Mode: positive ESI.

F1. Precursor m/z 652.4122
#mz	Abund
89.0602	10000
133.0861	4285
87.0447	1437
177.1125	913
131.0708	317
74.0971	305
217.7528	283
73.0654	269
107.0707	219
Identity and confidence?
C28H58O15, [M+NH4]+: HO-PEG14-OH or an isomer (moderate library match). OCCOCCOCCOCCOCCOCCOCCOCCOCCOCCOCCOCCOCCOCCO. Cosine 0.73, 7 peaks. It comes off at 4.0 min.
Annotated peaks: 73.0654: C4H9O+; 87.0447: C4H7O2+; 89.0602: C4H9O2+; 131.0708: C6H11O3+; 133.0861: C6H13O3+; 177.1125: C8H17O4+

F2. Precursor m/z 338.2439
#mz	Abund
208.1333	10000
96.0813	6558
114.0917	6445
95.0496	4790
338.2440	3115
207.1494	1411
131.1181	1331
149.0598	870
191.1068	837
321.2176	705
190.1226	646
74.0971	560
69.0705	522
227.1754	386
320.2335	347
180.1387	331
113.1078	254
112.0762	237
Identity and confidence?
Ion formula C18H32N3O3+; adduct and structure open. Confidence 1.00. It comes off at 4.0 min.
Annotated peaks: 69.0705: C5H9+; 74.0971: C4H12N+; 95.0496: C6H7O+; 96.0813: C6H10N+; 114.0917: C6H12NO+; 131.1181: C6H15N2O+; 149.0598: C9H9O2+; 190.1226: C12H16NO+; 191.1068: C12H15O2+; 207.1494: C12H19N2O+; 208.1333: C12H18NO2+; 321.2176: C18H29N2O3+ (NH3 lost); 338.2440: precursor

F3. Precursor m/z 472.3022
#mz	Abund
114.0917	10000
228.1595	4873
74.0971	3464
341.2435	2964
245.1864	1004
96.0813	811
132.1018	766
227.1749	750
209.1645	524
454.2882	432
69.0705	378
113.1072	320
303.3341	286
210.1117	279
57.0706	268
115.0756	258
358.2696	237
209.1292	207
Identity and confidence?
C23H42N3O7+; most likely C23H41N3O7 as [M+H]+. No structure assigned. Confidence 0.92. It comes off at 4.0 min.
Annotated peaks: 74.0971: C4H12N+; 96.0813: C6H10N+; 114.0917: C6H12NO+; 132.1018: C6H14NO2+; 209.1645: C12H21N2O+; 228.1595: C12H22NO3+; 245.1864: C12H25N2O3+; 341.2435: C18H33N2O4+

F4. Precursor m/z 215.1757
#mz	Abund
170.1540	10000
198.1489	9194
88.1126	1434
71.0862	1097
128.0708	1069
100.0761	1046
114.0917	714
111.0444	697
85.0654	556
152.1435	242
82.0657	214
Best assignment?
C11H23N2O2+; most likely C11H22N2O2 as [M+H]+. No structure assigned. Confidence 0.98. It comes off at 4.0 min.
Chance of each structure for C11H22N2O2 [M+H]+: N'-pentylhexanediamide, CCCCCNC(=O)CCCCC(N)=O (0.38); CCC(C)CNC(=O)CCCCC(N)=O (in silico) (0.07); N'-(3-methylbutyl)hexanediamide, CC(C)CCNC(=O)CCCCC(N)=O (0.04); none of these (0.51)
Annotated peaks: 71.0862: C5H11+; 85.0654: C5H9O+; 88.1126: C5H14N+; 100.0761: C5H10NO+; 111.0444: C6H7O2+; 114.0917: C6H12NO+; 128.0708: C6H10NO2+ (C5H13N lost); 170.1540: C10H20NO+ (CH3NO lost); 198.1489: C11H20NO2+ (NH3 lost)

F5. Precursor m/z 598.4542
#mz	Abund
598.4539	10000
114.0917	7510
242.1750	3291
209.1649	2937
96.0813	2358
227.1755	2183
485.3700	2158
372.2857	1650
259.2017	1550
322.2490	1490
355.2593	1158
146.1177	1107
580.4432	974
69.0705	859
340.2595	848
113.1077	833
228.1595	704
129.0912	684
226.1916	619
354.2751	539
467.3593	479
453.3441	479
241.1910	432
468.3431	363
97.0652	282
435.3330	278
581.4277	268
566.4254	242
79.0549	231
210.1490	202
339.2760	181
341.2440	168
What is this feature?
C31H60N5O6+; most likely C31H59N5O6 as [M+H]+. No structure assigned. Confidence 0.99. It comes off at 4.0 min.
Chance of each structure for C31H59N5O6 [M+H]+: COC(=O)CCCCCNC(=O)CCCCCNC(=O)CCCCCNC(=O)CCCCCNC(=O)CCCCCN (in silico) (0.18); none of these (0.82)
Annotated peaks: 69.0705: C5H9+; 96.0813: C6H10N+; 113.1077: C6H13N2+; 114.0917: C6H12NO+; 129.0912: C7H13O2+; 146.1177: C7H16NO2+; 209.1649: C12H21N2O+; 226.1916: C12H24N3O+; 227.1755: C12H23N2O2+; 228.1595: C12H22NO3+; 241.1910: C13H25N2O2+; 242.1750: C13H24NO3+; 259.2017: C13H27N2O3+; 322.2490: C18H32N3O2+; 340.2595: C18H34N3O3+; 354.2751: C19H36N3O3+; 355.2593: C19H35N2O4+; 372.2857: C19H38N3O4+; 453.3441: C24H45N4O4+; 467.3593: C25H47N4O4+; 468.3431: C25H46N3O5+; 485.3700: C25H49N4O5+; 580.4432: C31H58N5O5+ (H2O lost); 598.4539: precursor

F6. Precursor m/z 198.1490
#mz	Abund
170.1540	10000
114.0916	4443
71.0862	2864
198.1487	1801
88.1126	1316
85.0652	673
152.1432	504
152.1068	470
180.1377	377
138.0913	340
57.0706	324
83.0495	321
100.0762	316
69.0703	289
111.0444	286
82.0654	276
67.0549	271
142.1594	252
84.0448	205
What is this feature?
Ion formula C11H20NO2+; adduct and structure open. Confidence 0.98. It comes off at 4.0 min.
Annotated peaks: 71.0862: C5H11+; 85.0652: C5H9O+; 88.1126: C5H14N+; 114.0916: C6H12NO+ (C5H8O lost); 152.1068: C9H14NO+ (C2H6O lost); 152.1432: C10H18N+ (CH2O2 lost); 170.1540: C10H20NO+ (CO lost); 198.1487: precursor

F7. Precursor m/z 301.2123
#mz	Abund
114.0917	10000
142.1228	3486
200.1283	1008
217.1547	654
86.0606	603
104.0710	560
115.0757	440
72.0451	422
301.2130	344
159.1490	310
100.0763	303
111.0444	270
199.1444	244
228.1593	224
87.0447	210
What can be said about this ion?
Ion formula C15H29N2O4+; adduct and structure open. Confidence 1.00. It comes off at 4.1 min.
Annotated peaks: 72.0451: C3H6NO+; 86.0606: C4H8NO+; 104.0710: C4H10NO2+; 114.0917: C6H12NO+; 115.0757: C6H11O2+; 142.1228: C8H16NO+; 200.1283: C10H18NO3+; 217.1547: C10H21N2O3+ (C5H8O lost); 301.2130: precursor

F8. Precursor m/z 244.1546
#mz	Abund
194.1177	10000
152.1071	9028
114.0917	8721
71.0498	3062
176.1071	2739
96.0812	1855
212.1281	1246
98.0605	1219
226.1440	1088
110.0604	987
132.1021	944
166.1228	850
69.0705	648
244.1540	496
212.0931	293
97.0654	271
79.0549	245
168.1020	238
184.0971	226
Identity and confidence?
Ion formula C12H22NO4+; adduct and structure open. Confidence 1.00. It comes off at 3.9 min.
Annotated peaks: 69.0705: C5H9+; 71.0498: C4H7O+; 96.0812: C6H10N+; 98.0605: C5H8NO+; 110.0604: C6H8NO+; 114.0917: C6H12NO+; 132.1021: C6H14NO2+; 152.1071: C9H14NO+ (C3H8O3 lost); 166.1228: C10H16NO+ (C2H6O3 lost); 176.1071: C11H14NO+ (CH8O3 lost); 194.1177: C11H16NO2+ (CH6O2 lost); 212.1281: C11H18NO3+ (CH4O lost); 226.1440: C12H20NO3+ (H2O lost); 244.1540: precursor

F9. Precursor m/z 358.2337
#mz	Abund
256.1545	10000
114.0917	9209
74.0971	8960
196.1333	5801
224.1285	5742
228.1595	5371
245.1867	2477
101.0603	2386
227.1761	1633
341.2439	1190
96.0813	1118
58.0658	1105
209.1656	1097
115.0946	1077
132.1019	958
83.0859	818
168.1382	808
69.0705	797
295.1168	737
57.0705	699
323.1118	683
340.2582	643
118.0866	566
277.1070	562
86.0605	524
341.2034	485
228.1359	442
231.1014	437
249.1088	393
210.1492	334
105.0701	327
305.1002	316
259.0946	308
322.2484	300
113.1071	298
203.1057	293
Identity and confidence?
Tentative composition C17H32N3O5+. This ion alone may not settle the call. Confidence 0.69. It comes off at 3.9 min.
Annotated peaks: 57.0705: C4H9+; 58.0658: C3H8N+; 69.0705: C5H9+; 74.0971: C4H12N+; 83.0859: C6H11+; 86.0605: C4H8NO+; 96.0813: C6H10N+; 101.0603: C5H9O2+; 114.0917: C6H12NO+; 118.0866: C5H12NO2+; 132.1019: C6H14NO2+; 168.1382: C10H18NO+; 196.1333: C11H18NO2+; 209.1656: C12H21N2O+; 224.1285: C12H18NO3+; 227.1761: C12H23N2O2+; 228.1595: C12H22NO3+; 245.1867: C12H25N2O3+; 256.1545: C13H22NO4+

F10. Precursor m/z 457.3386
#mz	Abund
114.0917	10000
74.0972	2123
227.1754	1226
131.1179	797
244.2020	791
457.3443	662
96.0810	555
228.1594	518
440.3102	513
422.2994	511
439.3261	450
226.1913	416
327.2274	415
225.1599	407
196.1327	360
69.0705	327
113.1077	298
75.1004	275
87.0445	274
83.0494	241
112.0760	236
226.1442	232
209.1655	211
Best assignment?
C23H45N4O5+; most likely C23H44N4O5 as [M+H]+. No structure assigned. Confidence 0.73. It comes off at 4.0 min.
Annotated peaks: 74.0972: C4H12N+; 96.0810: C6H10N+; 114.0917: C6H12NO+; 131.1179: C6H15N2O+; 225.1599: C12H21N2O2+; 226.1913: C12H24N3O+; 227.1754: C12H23N2O2+; 228.1594: C12H22NO3+; 244.2020: C12H26N3O2+; 457.3443: precursor

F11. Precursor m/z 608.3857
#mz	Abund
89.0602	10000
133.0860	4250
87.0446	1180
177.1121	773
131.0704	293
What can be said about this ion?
Best structure, with high confidence: HO-PEG13-OH, OCCOCCOCCOCCOCCOCCOCCOCCOCCOCCOCCOCCOCCO (C26H54O14, [M+NH4]+). Confidence 0.97. It comes off at 3.9 min.
Chance of each structure for C26H54O14 [M+NH4]+: HO-PEG13-OH, OCCOCCOCCOCCOCCOCCOCCOCCOCCOCCOCCOCCOCCO (0.97); none of these (0.03)
Annotated peaks: 87.0446: C4H7O2+; 89.0602: C4H9O2+; 133.0860: C6H13O3+; 177.1121: C8H17O4+

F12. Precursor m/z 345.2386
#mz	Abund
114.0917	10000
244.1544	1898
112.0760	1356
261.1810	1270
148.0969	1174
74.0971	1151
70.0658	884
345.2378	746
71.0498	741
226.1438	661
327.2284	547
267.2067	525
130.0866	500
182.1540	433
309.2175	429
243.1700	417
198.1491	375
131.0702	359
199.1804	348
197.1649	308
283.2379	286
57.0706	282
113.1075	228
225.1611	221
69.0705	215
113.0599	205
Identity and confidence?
C17H33N2O5+; most likely C17H32N2O5 as [M+H]+. No structure assigned. Confidence 0.97. It comes off at 3.9 min.
Annotated peaks: 70.0658: C4H8N+; 71.0498: C4H7O+; 74.0971: C4H12N+; 112.0760: C6H10NO+; 114.0917: C6H12NO+; 130.0866: C6H12NO2+; 148.0969: C6H14NO3+; 182.1540: C11H20NO+; 226.1438: C12H20NO3+; 243.1700: C12H23N2O3+; 244.1544: C12H22NO4+; 261.1810: C12H25N2O4+ (C5H8O lost); 267.2067: C15H27N2O2+ (C2H6O3 lost); 309.2175: C17H29N2O3+ (2 H2O lost); 327.2284: C17H31N2O4+ (H2O lost); 345.2378: precursor

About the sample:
Source given for the study: environmental samples
Instrument: Q Exactive
Setting: CTD cast seawater
Material: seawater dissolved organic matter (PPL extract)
Method: LC-MS/MS positive mode, Q Exactive
Study: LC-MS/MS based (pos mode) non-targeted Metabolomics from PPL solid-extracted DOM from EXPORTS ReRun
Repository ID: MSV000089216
